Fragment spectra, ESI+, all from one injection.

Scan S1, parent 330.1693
top: [313.144 [C19H21O4+],272.259,149.023 [C8H5O3+],91.055 [C7H7+]]
high: [205.086 [C12H13O3+]]
mid: [239.067]
low: [330.171 [precursor],254.248,121.031,100.078]
Result: [M+NH4]+ of C19H20O4: Benzyl butyl phthalate, CCCCOC(=O)c1ccccc1C(=O)OCc1ccccc1, or an isomer much like it. Elutes at 1.1 min.
Possible structures for C19H20O4 [M+NH4]+ (probability): Benzyl butyl phthalate, CCCCOC(=O)c1ccccc1C(=O)OCc1ccccc1 (0.98); something else (0.02)

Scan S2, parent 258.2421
top: [258.243 [precursor],230.249 [C14H32NO+]]
high: [240.233 [C15H30NO+]]
mid: [212.238 [C14H30N+]]
low: [157.018,72.047,71.088,62.063,57.074]
Result: The ion is C15H32NO2+. Elutes at 1.3 min.

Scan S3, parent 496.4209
top: [496.419 [precursor],479.398 [C26H55O7+]]
high: [283.176 [C12H27O7+]]
mid: [435.361,177.113,133.085,89.059]
low: [414.272,184.076,85.100]
Result: Likely formula C26H54O7 ([M+NH4]+, ion C26H58NO7+). Elutes at 2.6 min.
Possible structures for C26H54O7 [M+NH4]+ (probability): 3,6,9,12,15,18-Hexaoxadotriacontan-1-ol, CCCCCCCCCCCCCCOCCOCCOCCOCCOCCOCCO (0.30); CCCCCCCCCCCCC(C)OCCOCCOCCOCCOCCOCCO (in silico) (0.07); something else (0.63)

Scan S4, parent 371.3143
top: [371.316 [precursor],129.054 [C6H9O3+]]
high: [259.188 [C14H27O4+],241.179 [C14H25O3+],147.065 [C6H11O4+],111.044 [C6H7O2+],101.061 [C5H9O2+],59.063]
mid: [88.113,83.050 [C5H7O+]]
Result: The ion is C22H43O4+. Elutes at 4.2 min.

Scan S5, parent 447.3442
top: [447.346 [precursor],149.023 [C8H5O3+]]
mid: [430.271,387.036,387.018,348.329,289.185,141.163 [C10H21+],85.102 [C6H13+],57.072]
Result: Likely formula C28H46O4 ([M+H]+, ion C28H47O4+). Elutes at 5.3 min.

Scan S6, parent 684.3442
top: [684.341 [precursor],649.307 [C30H49O15+]]
high: [667.317 [C30H51O16+],433.207 [C20H33O10+],217.107 [C10H17O5+]]
mid: [605.279 [C28H45O14+],561.255,389.182 [C18H29O9+],173.081 [C8H13O4+],155.070 [C8H11O3+]]
Result: Likely formula C30H50O16 ([M+NH4]+, ion C30H54NO16+). Elutes at 0.4 min.
Possible structures for C30H50O16 [M+NH4]+ (probability): O=C(O)CCCCC(=O)OCCOCCOC(=O)CCCCC(=O)OCCOCCOC(=O)CCCCC(=O)OCCOCCO (in silico) (0.20); something else (0.80)

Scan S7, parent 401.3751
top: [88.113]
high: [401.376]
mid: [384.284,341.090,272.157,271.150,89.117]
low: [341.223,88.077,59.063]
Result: No annotation. Elutes at 2.2 min.

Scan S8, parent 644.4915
top: [644.491 [precursor]]
high: [459.282 [C20H43O11+]]
mid: [532.255,282.278 [C18H36NO+],133.086 [C6H13O3+]]
low: [627.460,545.132,301.294,177.115,88.112]
Result: The ion is C32H70NO11+. Elutes at 1.7 min.

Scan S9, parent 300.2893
top: [300.290 [precursor]]
high: [100.077 [C5H10NO+]]
mid: [282.279 [C18H36NO+]]
low: [104.070,70.068,57.073,56.053]
Result: The ion is C18H38NO2+. Elutes at 1.7 min.

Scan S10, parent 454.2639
top: [454.265 [precursor]]
high: [437.238 [C20H37O10+],155.070 [C8H11O3+]]
mid: [349.188 [C16H29O8+],305.160 [C14H25O7+],261.133 [C12H21O6+],217.106 [C10H17O5+],173.080 [C8H13O4+]]
low: [393.211 [C18H33O9+],111.044 [C6H7O2+]]
Result: Likely formula C20H36O10 ([M+NH4]+, ion C20H40NO10+). Elutes at 0.4 min.
Possible structures for C20H36O10 [M+NH4]+ (probability): O=C1CCCCC(=O)OCCOCCOCCOCCOCCOCCOCCO1 (in silico) (0.15); something else (0.85)

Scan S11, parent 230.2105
top: [230.214 [precursor],202.218 [C12H28NO+]]
high: [212.201 [C13H26NO+]]
mid: [212.238,184.207 [C12H26N+],72.046 [C3H6NO+],62.066,57.074]
low: [177.090,71.088]
Result: Likely formula C13H27NO2 ([M+H]+, ion C13H28NO2+). Elutes at 0.8 min.

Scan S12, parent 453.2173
top: [453.220 [precursor],411.171 [C24H28O4P+],369.125 [C21H22O4P+],327.076 [C18H16O4P+]]
low: [436.374,411.220,393.000,392.919,215.021,153.068 [C5H14O3P+]]
Result: Likely formula C27H33O4P ([M+H]+, ion C27H34O4P+). Elutes at 3.3 min.
Possible structures for C27H33O4P [M+H]+ (probability): Tris(4-isopropylphenyl) phosphate, CC(C)c1ccc(OP(=O)(Oc2ccc(C(C)C)cc2)Oc2ccc(C(C)C)cc2)cc1 (0.23); Tris(2-isopropylphenyl) phosphate, CC(C)c1ccccc1OP(=O)(Oc1ccccc1C(C)C)Oc1ccccc1C(C)C (0.11); something else (0.66)

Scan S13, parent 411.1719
top: [411.172 [precursor],369.125 [C21H22O4P+],327.079 [C18H16O4P+]]
mid: [310.170,251.046 [C12H12O4P+],215.025]
low: [351.193,233.028,153.067 [C5H14O3P+],152.058]
Result: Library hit: Bis(2-isopropylphenyl) phenyl phosphate; C24H27O4P; [M+H]+; CC(C)c1ccccc1OP(=O)(Oc1ccccc1)Oc1ccccc1C(C)C. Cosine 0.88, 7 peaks. Elutes at 2.2 min.

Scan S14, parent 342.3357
top: [342.336 [precursor]]
high: [324.329 [C21H42NO+],314.341 [C20H44NO+]]
low: [325.182,296.345,296.324,88.114,72.046,62.063]
Result: Likely formula C21H43NO2 ([M+H]+, ion C21H44NO2+). Elutes at 3.8 min.

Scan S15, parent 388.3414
top: [371.316 [C22H43O4+],129.054 [C6H9O3+]]
high: [259.190 [C14H27O4+],147.065 [C6H11O4+],111.044 [C6H7O2+]]
mid: [388.343 [precursor],371.231,241.179,101.061 [C5H9O2+]]
low: [88.114]
Result: The ion is C22H46NO4+. Elutes at 4.2 min.

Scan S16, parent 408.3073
top: [391.285 [C24H39O4+],149.023 [C8H5O3+]]
high: [408.310 [precursor],250.178 [C15H24NO2+],221.175 [C11H25O4+]]
mid: [362.304 [C23H40NO2+],279.160 [C16H23O4+],266.173 [C15H24NO3+],167.034 [C8H7O4+],81.020 [CH5O4+]]
Result: The ion is C24H42NO4+. Elutes at 3.3 min.

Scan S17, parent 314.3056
top: [314.306 [precursor],286.310 [C18H40NO+]]
high: [296.294 [C19H38NO+]]
mid: [268.300 [C18H38N+]]
low: [270.316,149.022,91.055,72.046,62.063,57.073]
Result: Likely formula C19H39NO2 ([M+H]+, ion C19H40NO2+). Elutes at 2.9 min.

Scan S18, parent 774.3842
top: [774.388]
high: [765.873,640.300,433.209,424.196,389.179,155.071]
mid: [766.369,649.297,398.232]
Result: Unknown. Elutes at 0.6 min.

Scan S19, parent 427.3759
top: [427.378 [precursor],185.117 [C10H17O3+]]
high: [315.252 [C18H35O4+],139.112 [C9H15O+]]
mid: [323.033,297.244 [C18H33O3+],203.126,149.096 [C10H13O+],121.102 [C9H13+],88.114]
Result: Likely formula C26H50O4 ([M+H]+, ion C26H51O4+). Elutes at 5.5 min.
Possible structures for C26H50O4 [M+H]+ (probability): Dioctyl sebacate, CCCCCCCCOC(=O)CCCCCCCCC(=O)OCCCCCCCC (0.30); bis (2ethylhexyl) sebacate, CCCCC(CC)COC(=O)CCCCCCCCC(=O)OCC(CC)CCCC (0.14); bis(6-methylheptyl) decanedioate, CC(C)CCCCCOC(=O)CCCCCCCCC(=O)OCCCCCC(C)C (0.04); something else (0.52)

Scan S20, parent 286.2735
top: [286.276 [precursor],258.280 [C16H36NO+]]
high: [268.265 [C17H34NO+]]
mid: [240.269 [C16H34N+]]
low: [269.215,72.046,71.087,62.064,57.073]
Result: Likely formula C17H35NO2 ([M+H]+, ion C17H36NO2+). Elutes at 2.0 min.

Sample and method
Sample: material: lipid standards; run type: standard
Dataset: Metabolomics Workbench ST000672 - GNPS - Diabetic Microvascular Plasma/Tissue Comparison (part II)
